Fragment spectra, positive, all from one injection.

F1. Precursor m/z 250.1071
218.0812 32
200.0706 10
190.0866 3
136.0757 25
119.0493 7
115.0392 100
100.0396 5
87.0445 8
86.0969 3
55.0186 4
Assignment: The ion is C13H16NO4+. tR 5.4 min.
Candidates for C13H15NO4 [M+H]+, with the chance of each: COC(=O)CCC(=O)NC=Cc1ccc(O)cc1 (in silico) (0.11); not listed (0.89)
Peak formulas, by exact mass: 55.0186 = C3H3O+; 87.0445 = C4H7O2+; 100.0396 = C4H6NO2+; 115.0392 = C5H7O3+; 119.0493 = C8H7O+; 136.0757 = C8H10NO+; 200.0706 = C12H10NO2+ (CH6O2 lost); 218.0812 = C12H12NO3+ (CH4O lost)

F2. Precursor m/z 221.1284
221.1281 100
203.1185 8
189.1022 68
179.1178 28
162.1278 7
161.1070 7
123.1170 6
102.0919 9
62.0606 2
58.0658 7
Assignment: The ion is C12H17N2O2+. tR 5.4 min.
Peak formulas, by exact mass: 58.0658 = C3H8N+; 102.0919 = C5H12NO+; 123.1170 = C9H15+ (C3H2N2O2 lost); 161.1070 = C10H13N2+ (C2H4O2 lost); 162.1278 = C11H16N+ (CHNO2 lost); 179.1178 = C10H15N2O+ (C2H2O lost); 189.1022 = C11H13N2O+ (CH4O lost); 203.1185 = C12H15N2O+ (H2O lost); 221.1281 = C12H17N2O2+ (precursor)

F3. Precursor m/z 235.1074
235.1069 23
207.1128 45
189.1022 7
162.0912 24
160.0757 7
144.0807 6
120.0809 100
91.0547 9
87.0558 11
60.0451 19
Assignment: The ion is C12H15N2O3+. tR 5.4 min.
Peak formulas, by exact mass: 60.0451 = C2H6NO+; 87.0558 = C3H7N2O+; 91.0547 = C7H7+; 120.0809 = C8H10N+; 144.0807 = C10H10N+ (C2H5NO3 lost); 160.0757 = C10H10NO+ (C2H5NO2 lost); 162.0912 = C10H12NO+ (C2H3NO2 lost); 189.1022 = C11H13N2O+ (CH2O2 lost); 207.1128 = C11H15N2O2+ (CO lost); 235.1069 = C12H15N2O3+ (precursor)

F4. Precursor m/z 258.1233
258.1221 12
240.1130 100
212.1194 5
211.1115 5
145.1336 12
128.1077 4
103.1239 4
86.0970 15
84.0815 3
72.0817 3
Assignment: The ion is C14H16N3O2+. tR 5.5 min.
Peak formulas, by exact mass: 212.1194 = C13H14N3+ (CH2O2 lost); 240.1130 = C14H14N3O+ (H2O lost); 258.1221 = C14H16N3O2+ (precursor)

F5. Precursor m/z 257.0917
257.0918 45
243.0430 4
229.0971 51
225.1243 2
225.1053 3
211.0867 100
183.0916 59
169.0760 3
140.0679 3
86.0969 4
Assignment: Likely formula C14H12N2O3 ([M+H]+, ion C14H13N2O3+). tR 5.4 min.
Candidates for C14H12N2O3 [M+H]+, with the chance of each: dichotomine A, CC(O)c1nc(C(=O)O)cc2c1[nH]c1ccccc12 (0.28); not listed (0.72)
Peak formulas, by exact mass: 183.0916 = C12H11N2+ (C2H2O3 lost); 211.0867 = C13H11N2O+ (CH2O2 lost); 229.0971 = C13H13N2O2+ (CO lost); 257.0918 = C14H13N2O3+ (precursor)

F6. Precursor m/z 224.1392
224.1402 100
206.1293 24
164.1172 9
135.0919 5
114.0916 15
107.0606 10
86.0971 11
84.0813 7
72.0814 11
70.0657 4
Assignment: Best ion formula, uncertain: C11H18N3O2+. tR 5.4 min.
Peak formulas, by exact mass: 70.0657 = C4H8N+; 72.0814 = C4H10N+; 84.0813 = C5H10N+; 86.0971 = C5H12N+; 107.0606 = C6H7N2+; 114.0916 = C6H12NO+; 135.0919 = C8H11N2+ (C3H7NO2 lost); 206.1293 = C11H16N3O+ (H2O lost); 224.1402 = C11H18N3O2+ (precursor)

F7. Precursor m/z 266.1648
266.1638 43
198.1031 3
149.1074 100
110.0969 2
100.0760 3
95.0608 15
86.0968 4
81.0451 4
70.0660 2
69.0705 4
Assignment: The ion is C17H20N3+. tR 5.4 min.
Peak formulas, by exact mass: 81.0451 = C4H5N2+; 95.0608 = C5H7N2+; 149.1074 = C9H13N2+; 266.1638 = C17H20N3+ (precursor)

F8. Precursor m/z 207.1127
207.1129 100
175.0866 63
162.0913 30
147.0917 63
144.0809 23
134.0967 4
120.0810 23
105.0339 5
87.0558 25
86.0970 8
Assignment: The ion is C11H15N2O2+. May be an in-source fragment. tR 5.4 min.
Peak formulas, by exact mass: 86.0970 = C5H12N+; 87.0558 = C3H7N2O+; 105.0339 = C7H5O+; 120.0810 = C8H10N+ (C3H5NO2 lost); 134.0967 = C9H12N+ (C2H3NO2 lost); 144.0809 = C10H10N+ (CH5NO2 lost); 147.0917 = C9H11N2+ (C2H4O2 lost); 162.0913 = C10H12NO+ (CH3NO lost); 175.0866 = C10H11N2O+ (CH4O lost); 207.1129 = C11H15N2O2+ (precursor)

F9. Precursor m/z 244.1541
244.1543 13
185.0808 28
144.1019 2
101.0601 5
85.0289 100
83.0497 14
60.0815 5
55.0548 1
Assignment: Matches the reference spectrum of CAR 5:1: C12H22NO4, ion [M]+. tR 5.4 min.
Peak formulas, by exact mass: 60.0815 = C3H10N+; 83.0497 = C5H7O+; 85.0289 = C4H5O2+; 101.0601 = C5H9O2+; 144.1019 = C7H14NO2+; 185.0808 = C9H13O4+ (C3H9N lost); 244.1543 = C12H22NO4+ (precursor)

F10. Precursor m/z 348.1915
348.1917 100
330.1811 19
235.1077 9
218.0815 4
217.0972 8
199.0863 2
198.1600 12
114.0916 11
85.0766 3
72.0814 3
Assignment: Best ion formula, uncertain: C18H26N3O4+. tR 5.4 min.
Peak formulas, by exact mass: 72.0814 = C4H10N+; 85.0766 = C4H9N2+; 114.0916 = C6H12NO+; 198.1600 = C10H20N3O+; 199.0863 = C12H11N2O+; 217.0972 = C12H13N2O2+; 218.0815 = C12H12NO3+; 235.1077 = C12H15N2O3+; 330.1811 = C18H24N3O3+ (H2O lost); 348.1917 = C18H26N3O4+ (precursor)

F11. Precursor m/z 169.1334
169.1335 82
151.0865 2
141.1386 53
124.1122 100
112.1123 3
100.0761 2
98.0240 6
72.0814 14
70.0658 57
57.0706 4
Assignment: The ion is C9H17N2O+. tR 5.5 min.
Peak formulas, by exact mass: 70.0658 = C4H8N+ (C5H9NO lost); 72.0814 = C4H10N+ (C5H7NO lost); 124.1122 = C8H14N+ (CH3NO lost); 141.1386 = C8H17N2+ (CO lost); 169.1335 = C9H17N2O+ (precursor)

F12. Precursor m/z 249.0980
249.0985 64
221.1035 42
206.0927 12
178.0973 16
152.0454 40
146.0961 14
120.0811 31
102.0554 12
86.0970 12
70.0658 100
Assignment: The ion is C11H13N4O3+. tR 5.4 min.
Peak formulas, by exact mass: 70.0658 = C4H8N+; 102.0554 = C4H8NO2+; 120.0811 = C8H10N+; 146.0961 = C10H12N+; 152.0454 = C6H6N3O2+ (C5H7NO lost); 178.0973 = C9H12N3O+ (C2HNO2 lost); 206.0927 = C10H12N3O2+ (HNCO lost); 221.1035 = C10H13N4O2+ (CO lost); 249.0985 = C11H13N4O3+ (precursor)

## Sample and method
Organism or sample type: Caenorhabditis elegans
Mass spectrometer: Q Exactive HF
Preparation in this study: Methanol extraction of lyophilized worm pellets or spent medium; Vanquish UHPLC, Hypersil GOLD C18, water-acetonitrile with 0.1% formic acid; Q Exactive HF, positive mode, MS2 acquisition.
Sample metadata: material: spent medium (exo-metabolome); genotype: wild type (N2); method: MS2 acquisition: top5
Dataset: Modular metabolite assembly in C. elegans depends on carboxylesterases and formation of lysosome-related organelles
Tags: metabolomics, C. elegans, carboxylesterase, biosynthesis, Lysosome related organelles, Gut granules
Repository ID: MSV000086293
